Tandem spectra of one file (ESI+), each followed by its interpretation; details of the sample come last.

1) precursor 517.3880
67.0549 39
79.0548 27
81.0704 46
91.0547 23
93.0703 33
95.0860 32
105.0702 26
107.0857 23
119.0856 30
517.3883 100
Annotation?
The ion is C32H53O5+. Collision energy 27.5.
Peaks:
  67.0549 C5H7+
  79.0548 C6H7+
  81.0704 C6H9+
  91.0547 C7H7+
  93.0703 C7H9+
  95.0860 C7H11+
  105.0702 C8H9+
  107.0857 C8H11+
  119.0856 C9H11+
  517.3883 C32H53O5+ (precursor)

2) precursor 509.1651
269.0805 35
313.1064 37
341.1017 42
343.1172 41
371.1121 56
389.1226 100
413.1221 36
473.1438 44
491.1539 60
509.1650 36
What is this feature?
C24H29O12+; most likely C24H28O12 as [M+H]+. No structure assigned. Collision energy 27.5.
Peaks:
  269.0805 C16H13O4+
  341.1017 C19H17O6+
  343.1172 C19H19O6+
  371.1121 C20H19O7+
  389.1226 C20H21O8+
  473.1438 C24H25O10+
  491.1539 C24H27O11+
  509.1650 C24H29O12+ (precursor)

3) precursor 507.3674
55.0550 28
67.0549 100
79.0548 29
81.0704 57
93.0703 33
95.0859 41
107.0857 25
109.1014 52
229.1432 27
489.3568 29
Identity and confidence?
The ion is C30H51O6+. Collision energy 27.5.
Peaks:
  55.0550 C4H7+
  67.0549 C5H7+
  79.0548 C6H7+
  81.0704 C6H9+
  93.0703 C7H9+
  95.0859 C7H11+
  107.0857 C8H11+
  109.1014 C8H13+
  229.1432 C12H21O4+
  489.3568 C30H49O5+

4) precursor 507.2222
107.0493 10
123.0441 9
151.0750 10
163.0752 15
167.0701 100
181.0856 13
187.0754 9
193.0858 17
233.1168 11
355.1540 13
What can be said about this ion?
C26H35O10+; most likely C26H34O10 as [M+H]+. No structure assigned. Class: Dibenzylbutane lignans. Collision energy 27.5.
Structure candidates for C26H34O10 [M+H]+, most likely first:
  COc1cc(CC(COC(C)=O)C(COC(C)=O)Cc2cc(OC)c(O)c(OC)c2)cc(OC)c1O (in silico): 0.17
  COc1cc(CCC(CC(CCc2cc(OC)c(O)c(OC)c2)OC(C)=O)OC(C)=O)cc(O)c1O: 0.04
  not listed: 0.79
Peaks:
  107.0493 C7H7O+
  123.0441 C7H7O2+
  151.0750 C9H11O2+
  163.0752 C10H11O2+
  167.0701 C9H11O3+
  181.0856 C10H13O3+
  187.0754 C12H11O2+
  193.0858 C11H13O3+
  233.1168 C14H17O3+
  355.1540 C21H23O5+

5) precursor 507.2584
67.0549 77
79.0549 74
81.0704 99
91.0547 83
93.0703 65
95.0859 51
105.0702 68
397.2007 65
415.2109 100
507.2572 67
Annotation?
Tentative composition C27H39O9+. Collision energy 27.5.
Peaks:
  67.0549 C5H7+
  79.0549 C6H7+
  81.0704 C6H9+
  91.0547 C7H7+
  93.0703 C7H9+
  95.0859 C7H11+
  105.0702 C8H9+
  397.2007 C24H29O5+
  415.2109 C24H31O6+
  507.2572 C27H39O9+ (precursor)

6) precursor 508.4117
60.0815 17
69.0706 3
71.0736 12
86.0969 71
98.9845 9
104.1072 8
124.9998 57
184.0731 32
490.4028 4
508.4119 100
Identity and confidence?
The ion is C27H59NO5P+. Collision energy 27.5.
Structure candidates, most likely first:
  CCCCCCCCCCCCCCCCCCCC(CO[P+]([O-])(O)OCC[N+](C)(C)C)OC as [M+H]+: 0.24
  CCCCCCCCCCCCCCCCCCCCC(O)COP(=O)(O)OCC[N+](C)(C)C as [M+H]+: 0.10
  CCCCCCCCCCCCCCCCOCC(COP(=O)([O-])OCC[N+](C)(C)C)C(C)C as [M+H]+: 0.05
  not listed: 0.61
Peaks:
  60.0815 C3H10N+
  69.0706 C5H9+
  86.0969 C5H12N+
  98.9845 H4O4P+
  104.1072 C5H14NO+
  124.9998 C2H6O4P+
  184.0731 C5H15NO4P+
  490.4028 C27H57NO4P+
  508.4119 C27H59NO5P+ (precursor)

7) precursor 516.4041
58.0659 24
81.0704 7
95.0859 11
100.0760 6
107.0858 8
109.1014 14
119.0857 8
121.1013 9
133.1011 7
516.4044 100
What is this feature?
The ion is C32H54NO4+. Collision energy 27.5.
Peaks:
  81.0704 C6H9+
  95.0859 C7H11+
  107.0858 C8H11+
  109.1014 C8H13+
  119.0857 C9H11+
  121.1013 C9H13+
  133.1011 C10H13+
  516.4044 C32H54NO4+ (precursor)

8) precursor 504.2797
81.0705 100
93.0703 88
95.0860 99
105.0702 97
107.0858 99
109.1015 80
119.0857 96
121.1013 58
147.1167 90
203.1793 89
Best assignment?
C24H42NO10+; most likely C24H38O10 as [M+NH4]+. No structure assigned. Collision energy 27.5.
Peaks:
  81.0705 C6H9+
  93.0703 C7H9+
  95.0860 C7H11+
  105.0702 C8H9+
  107.0858 C8H11+
  109.1015 C8H13+
  119.0857 C9H11+
  121.1013 C9H13+
  147.1167 C11H15+
  203.1793 C15H23+

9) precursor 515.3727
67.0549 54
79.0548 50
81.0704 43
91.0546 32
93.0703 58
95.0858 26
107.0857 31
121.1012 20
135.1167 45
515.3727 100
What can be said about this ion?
The ion is C32H51O5+. Collision energy 27.5.
Peaks:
  67.0549 C5H7+
  79.0548 C6H7+
  81.0704 C6H9+
  91.0546 C7H7+
  93.0703 C7H9+
  95.0858 C7H11+
  107.0857 C8H11+
  121.1012 C9H13+
  135.1167 C10H15+
  515.3727 C32H51O5+ (precursor)

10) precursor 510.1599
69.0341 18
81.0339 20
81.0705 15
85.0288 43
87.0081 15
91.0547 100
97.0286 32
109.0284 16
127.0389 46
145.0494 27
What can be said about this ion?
C23H28NO12+; most likely C23H24O12 as [M+NH4]+. No structure assigned. Collision energy 27.5.
Peaks:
  69.0341 C4H5O+
  81.0339 C5H5O+
  81.0705 C6H9+
  85.0288 C4H5O2+
  87.0081 C3H3O3+
  91.0547 C7H7+
  97.0286 C5H5O2+
  109.0284 C6H5O2+
  127.0389 C6H7O3+
  145.0494 C6H9O4+

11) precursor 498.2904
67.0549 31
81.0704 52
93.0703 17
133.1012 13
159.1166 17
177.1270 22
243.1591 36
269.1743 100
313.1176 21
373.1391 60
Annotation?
C22H44NO11+; most likely C22H40O11 as [M+NH4]+. No structure assigned. Collision energy 27.5.
Peaks:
  67.0549 C5H7+
  81.0704 C6H9+
  93.0703 C7H9+
  133.1012 C10H13+
  159.1166 C12H15+
  177.1270 C12H17O+
  243.1591 C13H23O4+
  269.1743 C15H25O4+

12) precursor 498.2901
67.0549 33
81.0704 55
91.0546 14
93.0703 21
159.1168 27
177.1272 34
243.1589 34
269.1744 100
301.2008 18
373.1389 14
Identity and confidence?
C22H44NO11+; most likely C22H40O11 as [M+NH4]+. No structure assigned. Collision energy 27.5.
Peaks:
  67.0549 C5H7+
  81.0704 C6H9+
  91.0546 C7H7+
  93.0703 C7H9+
  159.1168 C12H15+
  177.1272 C12H17O+
  243.1589 C13H23O4+
  269.1744 C15H25O4+
  301.2008 C16H29O5+

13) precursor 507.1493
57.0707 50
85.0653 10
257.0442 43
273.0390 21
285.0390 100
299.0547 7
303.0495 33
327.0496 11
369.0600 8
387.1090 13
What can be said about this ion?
C24H27O12+; most likely C24H26O12 as [M+H]+. No structure assigned. Class: Benzopyrans. Collision energy 27.5.
Structure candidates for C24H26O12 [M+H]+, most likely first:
  CCC(C)C(=O)OC1C(c2c(O)cc3oc4cc(O)c(O)cc4c(=O)c3c2O)OC(CO)C(O)C1O (in silico): 0.13
  not listed: 0.87
Peaks:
  57.0707 C4H9+
  85.0653 C5H9O+
  257.0442 C14H9O5+
  273.0390 C14H9O6+
  285.0390 C15H9O6+
  299.0547 C16H11O6+
  303.0495 C15H11O7+
  327.0496 C17H11O7+
  387.1090 C20H19O8+

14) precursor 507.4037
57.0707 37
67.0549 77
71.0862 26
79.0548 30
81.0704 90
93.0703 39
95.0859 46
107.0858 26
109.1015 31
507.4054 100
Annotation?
Tentative composition C31H55O5+. Collision energy 27.5.
Peaks:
  57.0707 C4H9+
  67.0549 C5H7+
  71.0862 C5H11+
  79.0548 C6H7+
  81.0704 C6H9+
  93.0703 C7H9+
  95.0859 C7H11+
  107.0858 C8H11+
  109.1015 C8H13+
  507.4054 C31H55O5+ (precursor)

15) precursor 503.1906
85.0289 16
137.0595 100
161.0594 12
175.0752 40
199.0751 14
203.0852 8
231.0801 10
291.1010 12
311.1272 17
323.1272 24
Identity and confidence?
The ion is C26H31O10+. Class: 2-arylbenzofuran flavonoids. Collision energy 27.5.
Peaks:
  85.0289 C4H5O2+
  137.0595 C8H9O2+
  161.0594 C10H9O2+
  175.0752 C11H11O2+
  199.0751 C13H11O2+
  203.0852 C16H11+
  231.0801 C17H11O+
  291.1010 C19H15O3+
  311.1272 C19H19O4+
  323.1272 C20H19O4+

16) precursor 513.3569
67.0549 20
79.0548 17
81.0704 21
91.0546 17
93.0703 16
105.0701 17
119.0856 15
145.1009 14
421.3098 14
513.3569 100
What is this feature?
The ion is C32H49O5+. Collision energy 27.5.
Peaks:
  67.0549 C5H7+
  79.0548 C6H7+
  81.0704 C6H9+
  91.0546 C7H7+
  93.0703 C7H9+
  105.0701 C8H9+
  119.0856 C9H11+
  145.1009 C11H13+
  421.3098 C29H41O2+
  513.3569 C32H49O5+ (precursor)

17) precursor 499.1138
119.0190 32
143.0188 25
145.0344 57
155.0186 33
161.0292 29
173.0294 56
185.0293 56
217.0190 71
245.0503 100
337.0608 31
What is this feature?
Unknown. Collision energy 27.5.

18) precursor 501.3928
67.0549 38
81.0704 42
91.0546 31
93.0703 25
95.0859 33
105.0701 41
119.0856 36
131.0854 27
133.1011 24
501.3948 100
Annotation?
The ion is C32H53O4+. Collision energy 27.5.
Peaks:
  67.0549 C5H7+
  81.0704 C6H9+
  91.0546 C7H7+
  93.0703 C7H9+
  95.0859 C7H11+
  105.0701 C8H9+
  119.0856 C9H11+
  131.0854 C10H11+
  133.1011 C10H13+
  501.3948 C32H53O4+ (precursor)

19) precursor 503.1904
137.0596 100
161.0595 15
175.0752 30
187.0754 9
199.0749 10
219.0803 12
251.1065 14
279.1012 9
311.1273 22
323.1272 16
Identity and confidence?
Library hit: Dehydrodiconiferyl alcohol 4-O-beta-D-glucopyranoside; C26H32O11; [M+H-H2O]+; COc1cc(C2Oc3c(OC)cc(C=CCO)cc3C2CO)ccc1OC1OC(CO)C(O)C(O)C1O. Isomers are not excluded. (2-arylbenzofuran flavonoids). Collision energy 27.5.
Peaks:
  137.0596 C8H9O2+
  161.0595 C10H9O2+
  175.0752 C11H11O2+
  187.0754 C12H11O2+
  199.0749 C13H11O2+
  219.0803 C16H11O+
  251.1065 C17H15O2+
  279.1012 C18H15O3+
  311.1273 C19H19O4+
  323.1272 C20H19O4+

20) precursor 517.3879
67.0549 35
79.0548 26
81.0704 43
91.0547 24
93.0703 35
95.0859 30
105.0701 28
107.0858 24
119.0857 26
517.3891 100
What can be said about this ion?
The ion is C32H53O5+. Collision energy 27.5.
Peaks:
  67.0549 C5H7+
  79.0548 C6H7+
  81.0704 C6H9+
  91.0547 C7H7+
  93.0703 C7H9+
  95.0859 C7H11+
  105.0701 C8H9+
  107.0858 C8H11+
  119.0857 C9H11+
  517.3891 C32H53O5+ (precursor)

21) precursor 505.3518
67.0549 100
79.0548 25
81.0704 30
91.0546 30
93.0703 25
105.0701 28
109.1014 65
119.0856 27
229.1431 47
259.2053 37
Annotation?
The ion is C30H49O6+. Collision energy 27.5.
Peaks:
  67.0549 C5H7+
  79.0548 C6H7+
  81.0704 C6H9+
  91.0546 C7H7+
  93.0703 C7H9+
  105.0701 C8H9+
  109.1014 C8H13+
  119.0856 C9H11+
  229.1431 C12H21O4+
  259.2053 C18H27O+

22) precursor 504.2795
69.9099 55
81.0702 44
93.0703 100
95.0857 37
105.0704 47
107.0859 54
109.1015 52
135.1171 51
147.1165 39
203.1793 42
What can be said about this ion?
C24H42NO10+; most likely C24H38O10 as [M+NH4]+. No structure assigned. Collision energy 27.5.
Peaks:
  81.0702 C6H9+
  93.0703 C7H9+
  95.0857 C7H11+
  105.0704 C8H9+
  107.0859 C8H11+
  109.1015 C8H13+
  135.1171 C10H15+
  147.1165 C11H15+
  203.1793 C15H23+

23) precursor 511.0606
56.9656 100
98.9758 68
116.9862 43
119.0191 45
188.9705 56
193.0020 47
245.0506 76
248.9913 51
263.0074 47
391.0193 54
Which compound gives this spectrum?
No annotation. Collision energy 27.5.

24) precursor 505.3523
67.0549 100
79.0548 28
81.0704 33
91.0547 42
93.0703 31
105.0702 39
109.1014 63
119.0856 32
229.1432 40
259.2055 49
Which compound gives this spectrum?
The ion is C30H49O6+. Collision energy 27.5.
Peaks:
  67.0549 C5H7+
  79.0548 C6H7+
  81.0704 C6H9+
  91.0547 C7H7+
  93.0703 C7H9+
  105.0702 C8H9+
  109.1014 C8H13+
  119.0856 C9H11+
  229.1432 C12H21O4+
  259.2055 C18H27O+

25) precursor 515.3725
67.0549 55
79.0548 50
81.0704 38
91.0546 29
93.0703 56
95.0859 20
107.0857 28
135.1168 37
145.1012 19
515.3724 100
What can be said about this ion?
The ion is C32H51O5+. Collision energy 27.5.
Peaks:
  67.0549 C5H7+
  79.0548 C6H7+
  81.0704 C6H9+
  91.0546 C7H7+
  93.0703 C7H9+
  95.0859 C7H11+
  107.0857 C8H11+
  135.1168 C10H15+
  145.1012 C11H13+
  515.3724 C32H51O5+ (precursor)

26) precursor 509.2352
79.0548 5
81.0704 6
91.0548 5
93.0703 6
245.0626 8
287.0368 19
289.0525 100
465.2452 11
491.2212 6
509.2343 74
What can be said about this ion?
C24H38NaO10+; most likely C24H38O10 as [M+Na]+. No structure assigned. Collision energy 27.5.
Peaks:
  79.0548 C6H7+
  81.0704 C6H9+
  91.0548 C7H7+
  93.0703 C7H9+
  245.0626 C8H14NaO7+
  287.0368 C9H12NaO9+
  289.0525 C9H14NaO9+
  465.2452 C23H38NaO8+
  509.2343 C24H38NaO10+ (precursor)

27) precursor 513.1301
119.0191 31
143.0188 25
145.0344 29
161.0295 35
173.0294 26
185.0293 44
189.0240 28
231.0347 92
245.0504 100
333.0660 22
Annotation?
Not annotated. Collision energy 27.5.

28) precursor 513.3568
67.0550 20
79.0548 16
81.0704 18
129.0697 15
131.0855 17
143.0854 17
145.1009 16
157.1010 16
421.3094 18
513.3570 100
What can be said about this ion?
The ion is C32H49O5+. Collision energy 27.5.
Peaks:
  67.0550 C5H7+
  79.0548 C6H7+
  81.0704 C6H9+
  129.0697 C10H9+
  131.0855 C10H11+
  143.0854 C11H11+
  145.1009 C11H13+
  157.1010 C12H13+
  421.3094 C29H41O2+
  513.3570 C32H49O5+ (precursor)

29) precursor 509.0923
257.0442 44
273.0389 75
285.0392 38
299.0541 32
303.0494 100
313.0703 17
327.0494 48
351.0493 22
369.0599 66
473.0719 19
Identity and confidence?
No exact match. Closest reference: 6'-O-Acetylmangiferin, CC(=O)OCC1OC(c2c(O)cc3oc4cc(O)c(O)cc4c(=O)c3c2O)C(O)C(O)C1O ([M+H]+ 465.1028), shifted by +43.9898 (+CO2). Likely C22H20O14, observed as [M+H]+. Probably a carboxyl group added; the site is not known. The link is tentative. Collision energy 27.5.
Peaks:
  257.0442 C14H9O5+
  273.0389 C14H9O6+
  285.0392 C15H9O6+
  303.0494 C15H11O7+
  313.0703 C17H13O6+
  327.0494 C17H11O7+
  351.0493 C19H11O7+
  369.0599 C19H13O8+
  473.0719 C22H17O12+

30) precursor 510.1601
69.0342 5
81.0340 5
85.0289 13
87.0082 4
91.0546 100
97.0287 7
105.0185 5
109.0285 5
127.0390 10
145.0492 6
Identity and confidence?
C23H28NO12+; most likely C23H24O12 as [M+NH4]+. No structure assigned. Collision energy 27.5.
Peaks:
  69.0342 C4H5O+
  81.0340 C5H5O+
  85.0289 C4H5O2+
  87.0082 C3H3O3+
  91.0546 C7H7+
  97.0287 C5H5O2+
  105.0185 C3H5O4+
  109.0285 C6H5O2+
  127.0390 C6H7O3+
  145.0492 C6H9O4+

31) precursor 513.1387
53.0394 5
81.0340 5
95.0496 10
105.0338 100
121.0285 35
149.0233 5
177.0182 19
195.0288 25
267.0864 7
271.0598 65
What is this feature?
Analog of 3-[2-O-(4-Hydroxybenzoyl)-beta-D-glucopyranosyl]-2,4,4',6-tetrahydroxybenzophenone (O=C(OC1C(c2c(O)cc(O)c(C(=O)c3ccc(O)cc3)c2O)OC(CO)C(O)C1O)c1ccc(O)cc1); mass difference -15.9949, -O. So [M+H]+ of C26H24O11. Reads as one oxygen fewer (a deoxy form). Treat the relationship as a lead only. Collision energy 27.5.
Peaks:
  81.0340 C5H5O+
  95.0496 C6H7O+
  105.0338 C7H5O+
  121.0285 C7H5O2+
  149.0233 C8H5O3+
  177.0182 C9H5O4+
  195.0288 C9H7O5+
  267.0864 C13H15O6+
  271.0598 C15H11O5+

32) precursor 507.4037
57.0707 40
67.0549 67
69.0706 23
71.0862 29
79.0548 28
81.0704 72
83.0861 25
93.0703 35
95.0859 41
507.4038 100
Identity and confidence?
Tentative composition C31H55O5+. Collision energy 27.5.
Peaks:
  57.0707 C4H9+
  67.0549 C5H7+
  69.0706 C5H9+
  71.0862 C5H11+
  79.0548 C6H7+
  81.0704 C6H9+
  83.0861 C6H11+
  93.0703 C7H9+
  95.0859 C7H11+
  507.4038 C31H55O5+ (precursor)

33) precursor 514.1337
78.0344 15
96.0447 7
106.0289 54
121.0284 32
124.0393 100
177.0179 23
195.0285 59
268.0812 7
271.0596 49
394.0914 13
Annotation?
C25H24NO11+; most likely C25H23NO11 as [M+H]+. No structure assigned. Class: Organooxygen compounds. Collision energy 27.5.
Structure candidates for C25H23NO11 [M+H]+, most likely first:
  O=C(OC1C(c2c(O)cc(O)c(C(=O)c3ccc(O)cc3)c2O)OC(CO)C(O)C1O)c1cccnc1 (in silico): 0.20
  not listed: 0.80
Peaks:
  78.0344 C5H4N+
  96.0447 C5H6NO+
  106.0289 C6H4NO+
  121.0284 C7H5O2+
  124.0393 C6H6NO2+
  177.0179 C9H5O4+
  195.0285 C9H7O5+
  268.0812 C12H14NO6+
  271.0596 C15H11O5+
  394.0914 C21H16NO7+

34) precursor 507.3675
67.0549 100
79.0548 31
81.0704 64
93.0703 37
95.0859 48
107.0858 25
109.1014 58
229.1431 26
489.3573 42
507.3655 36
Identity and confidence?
The ion is C30H51O6+. Collision energy 27.5.
Peaks:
  67.0549 C5H7+
  79.0548 C6H7+
  81.0704 C6H9+
  93.0703 C7H9+
  95.0859 C7H11+
  107.0858 C8H11+
  109.1014 C8H13+
  229.1431 C12H21O4+
  489.3573 C30H49O5+
  507.3655 C30H51O6+ (precursor)

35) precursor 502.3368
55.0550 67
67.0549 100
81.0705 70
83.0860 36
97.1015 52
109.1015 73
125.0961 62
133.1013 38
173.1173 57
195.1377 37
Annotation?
C26H48NO8+; most likely C26H44O8 as [M+NH4]+. No structure assigned. Collision energy 27.5.
Peaks:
  55.0550 C4H7+
  67.0549 C5H7+
  81.0705 C6H9+
  83.0860 C6H11+
  97.1015 C7H13+
  109.1015 C8H13+
  125.0961 C8H13O+
  133.1013 C10H13+
  173.1173 C9H17O3+
  195.1377 C12H19O2+

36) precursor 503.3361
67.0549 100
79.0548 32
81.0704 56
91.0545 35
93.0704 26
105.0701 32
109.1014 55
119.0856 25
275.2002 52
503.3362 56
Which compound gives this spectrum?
The ion is C30H47O6+. Collision energy 27.5.
Peaks:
  67.0549 C5H7+
  79.0548 C6H7+
  81.0704 C6H9+
  91.0545 C7H7+
  93.0704 C7H9+
  105.0701 C8H9+
  109.1014 C8H13+
  119.0856 C9H11+
  275.2002 C18H27O2+
  503.3362 C30H47O6+ (precursor)

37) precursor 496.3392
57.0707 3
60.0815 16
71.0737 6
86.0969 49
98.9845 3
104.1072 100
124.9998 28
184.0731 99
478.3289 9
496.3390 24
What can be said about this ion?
Fragments are those of a lysophosphatidylcholine. Mass fits LPC 16:0, C24H50NO7P, as [M+H]+. Collision energy 27.5.
Peaks:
  60.0815 C3H10N+
  86.0969 C5H12N+
  104.1072 C5H14NO+
  124.9998 C2H6O4P+
  184.0731 C5H15NO4P+
  478.3289 C24H49NO6P+
  496.3390 C24H51NO7P+ (precursor)

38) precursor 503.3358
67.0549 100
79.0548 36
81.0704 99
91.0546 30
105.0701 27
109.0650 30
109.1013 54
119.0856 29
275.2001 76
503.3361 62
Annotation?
The ion is C30H47O6+. Collision energy 27.5.
Peaks:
  67.0549 C5H7+
  79.0548 C6H7+
  81.0704 C6H9+
  91.0546 C7H7+
  105.0701 C8H9+
  109.0650 C7H9O+
  109.1013 C8H13+
  119.0856 C9H11+
  275.2001 C18H27O2+
  503.3361 C30H47O6+ (precursor)

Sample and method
Study organism: Bombax ceiba
Mass spectrometer: Q Exactive
Project: Reference metabolome of Bombax ceiba, several tissues, redundant spectra removed
